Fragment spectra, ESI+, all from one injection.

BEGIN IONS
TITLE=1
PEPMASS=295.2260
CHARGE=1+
295.2259 50 C18H31O3+ precursor
277.2158 100 C18H29O2+
135.1168 39 C10H15+
133.1012 39
121.1013 41
109.1015 49 C8H13+
107.0858 51 C8H11+
95.0859 67 C7H11+
93.0703 57 C7H9+
81.0704 70 C6H9+
END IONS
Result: The ion is C18H31O3+. It comes off at 5.0 min.

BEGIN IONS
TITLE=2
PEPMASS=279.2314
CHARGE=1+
147.1167 37 C11H15+
133.1012 37
121.1013 41
109.1014 62 C8H13+
107.0858 41 C8H11+
97.1016 31 C7H13+
95.0860 100 C7H11+
93.0703 41 C7H9+
83.0861 37 C6H11+
81.0704 86 C6H9+
END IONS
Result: The ion is C18H31O2+. Likely class: Fatty Acyls. It comes off at 5.1 min.

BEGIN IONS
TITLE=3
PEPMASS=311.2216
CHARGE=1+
295.2260 9
294.2141 25
293.2108 100 C18H29O3+
275.2003 9 C18H27O2+
125.0961 9
109.1014 9 C8H13+
107.0858 9 C8H11+
99.0808 9 C6H11O+
95.0859 13 C7H11+
81.0704 12 C6H9+
END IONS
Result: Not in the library, but it fragments like FA 18:2;O offset by +13.9793 = +O -H2. 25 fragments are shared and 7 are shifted. So [M+H]+ of C18H30O4. The scaffold is a hypothesis. It comes off at 5.1 min.

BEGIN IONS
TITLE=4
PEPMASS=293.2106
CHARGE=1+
293.2107 100 C18H29O3+ precursor
277.2155 5
275.1999 5 C18H27O2+
151.1116 25 C10H15O+
149.0960 4
99.0808 5 C6H11O+
95.0859 5 C7H11+
95.0495 6 C6H7O+
93.0702 4 C7H9+
81.0704 5 C6H9+
END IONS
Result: The ion is C18H29O3+. It comes off at 5.1 min.

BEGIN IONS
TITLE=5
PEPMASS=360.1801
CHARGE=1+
149.1325 53 C11H17+
149.0597 100 C9H9O2+
133.1012 40
125.0962 77
121.1014 70
109.1015 77 C8H13+
107.0858 66 C8H11+
95.0859 86 C7H11+
93.0703 50 C7H9+
81.0705 56 C6H9+
END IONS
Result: Tentative composition C20H26NO5+. It comes off at 5.2 min.

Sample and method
Source given for the study: drinking fountain
MS platform: Q Exactive
Preparation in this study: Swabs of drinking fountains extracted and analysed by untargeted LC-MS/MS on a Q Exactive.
Material: drinking fountain swab
Setting: public drinking fountain
Title: Wide MS Course Human Habitat Group 5
